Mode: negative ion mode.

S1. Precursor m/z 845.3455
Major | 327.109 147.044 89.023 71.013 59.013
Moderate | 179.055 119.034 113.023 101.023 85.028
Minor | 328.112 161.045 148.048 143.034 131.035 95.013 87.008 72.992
Unassigned. Collision energy 27.5.

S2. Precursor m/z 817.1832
Major | 479.083 [C21H19O13-] 316.022 [C15H8O8-•]
Moderate | 480.087 317.029 287.020 271.025 191.055 [C7H11O6-]
Minor | 337.093 270.016 259.024 243.030 242.021 214.027 178.998 151.003
C37H37O21-; most likely C37H38O21 as [M-H]-. No structure assigned. Likely class: Flavonoids. Confidence 0.91. Collision energy 27.5.

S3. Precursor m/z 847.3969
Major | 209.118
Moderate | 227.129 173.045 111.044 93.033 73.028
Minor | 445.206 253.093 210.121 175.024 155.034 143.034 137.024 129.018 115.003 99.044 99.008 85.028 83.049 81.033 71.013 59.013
No confident match or formula. Collision energy 27.5.

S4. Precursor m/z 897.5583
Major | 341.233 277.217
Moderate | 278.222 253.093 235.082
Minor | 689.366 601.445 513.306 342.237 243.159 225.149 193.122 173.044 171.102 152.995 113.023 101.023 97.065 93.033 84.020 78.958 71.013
Unknown. Collision energy 27.5.

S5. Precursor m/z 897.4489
Major | 175.024 [C6H7O6-] 115.003
Moderate | 277.217 [C18H29O2-] 87.008 71.013
Minor | 880.448 879.441 [C45H67O17-] 861.428 [C45H65O16-] 835.450 801.407 763.426 [C41H63O13-] 683.399 309.207 [C18H29O4-] 253.093 209.118 [C12H17O3-] 197.118 176.027 125.096 101.023 97.028 85.028 72.992
Ion formula C45H69O18-; adduct and structure open. Confidence 0.95. Collision energy 27.5.

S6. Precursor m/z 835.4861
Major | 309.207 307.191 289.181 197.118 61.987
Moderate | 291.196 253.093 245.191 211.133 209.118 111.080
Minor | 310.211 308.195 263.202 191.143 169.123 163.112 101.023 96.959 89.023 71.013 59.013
No confident match or formula. Collision energy 27.5.

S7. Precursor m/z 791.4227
Major | 791.422 [C42H63O14- (precursor)] 467.317 [C30H43O4-] 423.327 [C29H43O2-]
Moderate | 449.306 [C30H41O3-] 424.330 405.316 [C29H41O-] 101.023 71.013 59.013
Minor | 671.380 [C38H55O10-] 468.320 450.311 221.066 [C8H13O7-] 179.055 [C6H11O6-] 161.045 [C6H9O5-] 131.034 119.034 113.023 89.023 87.008 85.028 73.028
Ion formula C42H63O14-; adduct and structure open. Likely class: Prenol lipids. Confidence 0.96. Collision energy 27.5.

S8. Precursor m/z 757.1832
Major | 757.183 [C32H37O21- (precursor)] 316.022 [C15H8O8-•]
Moderate | 317.028 287.020 271.025
Minor | 315.016 288.025 272.028 270.017 259.025 [C13H7O6-] 243.030 [C13H7O5-] 242.021 214.027 178.998 164.011 151.003
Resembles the [M-H]- spectrum of Quercetin-3-(2''-Apiosyl-6''rhamnosylglucoside) (CC1OC(OCC2OC(Oc3c(-c4ccc(O)c(O)c4)oc4cc(O)cc(O)c4c3=O)C(O)C(O)C2O)C(OC2OCC(O)(CO)C2O)C(O)C1O, m/z 741.1884); the precursor differs by +O. Formula C32H38O21, [M-H]-. Suggests an extra oxygen (hydroxylated or oxidized form). The scaffold is a hypothesis. Collision energy 27.5.

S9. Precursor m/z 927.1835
Major | 463.088 [C21H19O12-] 300.027 [C15H8O7-•]
Moderate | 464.092 301.035 [C15H9O7-] 271.025 255.030
Minor | 272.030 243.029 [C13H7O5-] 178.998 151.003
Ion formula C42H39O24-; adduct and structure open. Likely class: Flavonoids. Confidence 1.00. Collision energy 27.5.

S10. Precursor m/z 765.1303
Major | 447.093 [C21H19O11-] 317.030 [C15H9O8-] 151.003 109.028
Moderate | 301.035 [C15H9O7-] 300.027 [C15H8O7-•] 299.019 271.025 255.029 206.993 190.998 178.998 163.003 153.018 [C7H5O4-] 107.013
Minor | 448.097 318.034 273.040 [C14H9O6-] 227.035 [C13H7O4-] 208.000 191.056 [C7H11O6-] 152.010
Ion formula C36H29O19-; adduct and structure open. Confidence 0.95. Collision energy 27.5.

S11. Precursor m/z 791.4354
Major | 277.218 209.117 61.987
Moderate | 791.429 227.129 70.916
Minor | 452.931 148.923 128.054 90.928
Unknown. Collision energy 27.5.

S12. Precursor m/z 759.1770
Major | 463.088 [C21H19O12-] 300.028 [C15H8O7-•]
Moderate | 464.091 301.034 [C15H9O7-] 271.025 255.030 163.039 [C9H7O3-]
Minor | 295.083 272.030 243.030 [C13H7O5-] 178.998 151.003 149.044 121.029 119.049 [C8H7O-]
C35H35O19-; most likely C35H36O19 as [M-H]-. No structure assigned. Likely class: Flavonoids. Confidence 0.94. Collision energy 27.5.

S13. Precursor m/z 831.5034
Major | 831.503 [C43H76O13P- (precursor)] 78.958
Moderate | 277.217 [C18H29O2-] 255.233 [C16H31O2-] 241.012 [C6H10O8P-]
Minor | 575.261 554.283 553.279 [C25H46O11P-] 413.209 409.237 392.229 391.225 [C19H36O6P-] 297.039 278.219 259.022 256.236 223.001 [C6H8O7P-] 152.995 [C3H6O5P-] 96.968 80.964 59.012
PI 16:0_18:3, C43H77O13P, [M-H]-; phosphatidylinositol by its class-specific fragments. Collision energy 27.5.

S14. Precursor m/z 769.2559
Major | 545.203 [C28H33O11-] 533.203 [C27H33O11-] 491.192 [C25H31O10-]
Moderate | 563.215 [C28H35O12-] 546.206 534.207 503.192 [C26H31O10-] 485.182 [C26H29O9-] 473.184 329.140 [C19H21O5-] 281.082 [C17H13O4-] 71.013 59.013
Minor | 492.195 488.170 476.170 458.160 341.139 [C20H21O5-] 326.117 283.097 [C17H15O4-] 101.023 85.028
C35H45O19-; most likely C35H46O19 as [M-H]-. No structure assigned. Confidence 0.95. Collision energy 27.5.

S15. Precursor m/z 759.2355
Major | 549.161 [C26H29O13-] 519.150 [C25H27O12-]
Moderate | 639.192 [C29H35O16-] 621.186 579.173 [C27H31O14-] 550.165 520.155 477.142 [C23H25O11-] 239.055 [C11H11O6-] 217.108 [C10H17O5-] 209.045 [C10H9O5-] 179.034 167.034 [C8H7O4-] 125.023 [C6H5O3-] 123.044 [C7H7O2-] 119.049
Minor | 759.245 191.055 [C7H11O6-] 165.055 143.070 139.039 [C7H7O3-] 81.033
C33H43O20-; most likely C33H44O20 as [M-H]-. No structure assigned. Confidence 0.98. Collision energy 27.5.

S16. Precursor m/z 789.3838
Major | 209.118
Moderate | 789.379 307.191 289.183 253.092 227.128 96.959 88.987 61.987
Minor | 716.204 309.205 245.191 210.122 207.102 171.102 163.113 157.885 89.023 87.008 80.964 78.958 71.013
Unknown. Collision energy 27.5.

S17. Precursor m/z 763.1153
Major | 178.998 151.003
Moderate | 315.015 107.013
Minor | 447.093 [C21H19O11-] 301.036 300.028 299.019 287.020 271.025 180.001 152.006 83.013 65.002 63.023
C36H27O19-; most likely C36H28O19 as [M-H]-. No structure assigned. Likely class: Flavonoids. Confidence 0.94. Collision energy 27.5.

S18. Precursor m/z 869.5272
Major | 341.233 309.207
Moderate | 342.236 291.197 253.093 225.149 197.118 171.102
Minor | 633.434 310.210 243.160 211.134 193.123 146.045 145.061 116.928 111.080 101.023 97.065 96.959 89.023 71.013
Unassigned. Collision energy 27.5.

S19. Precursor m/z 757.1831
Major | 757.183 [C32H37O21- (precursor)] 316.022 [C15H8O8-•] 299.020 271.025
Moderate | 317.029 288.027 [C14H8O7-•] 287.020 272.032 [C14H8O6-•] 255.029 243.029 191.056 [C7H11O6-] 178.998 165.990 151.003 110.000
Minor | 300.026 270.016 259.024 242.021 227.034 199.039 [C12H7O3-] 139.003
C32H37O21-; most likely C32H38O21 as [M-H]-. No structure assigned. Likely class: Flavonoids. Confidence 0.98. Collision energy 27.5.

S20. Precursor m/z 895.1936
Major | 447.093 [C21H19O11-] 301.035 [C15H9O7-] 300.027 [C15H8O7-•] 271.025
Moderate | 255.030 243.030 [C13H7O5-] 151.003
Minor | 448.097 302.038 283.025 272.029 254.021 245.045 227.035 178.998 163.003 121.028 109.028 107.013 65.002
Ion formula C42H39O22-; adduct and structure open. Likely class: Flavonoids. Confidence 1.00. Collision energy 27.5.

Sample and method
Study organism: Kadsura longipedunculata
Mass spectrometer: Q Exactive
Data set: Reference metabolome of Kadsura longipedunculata, several tissues, redundant spectra removed
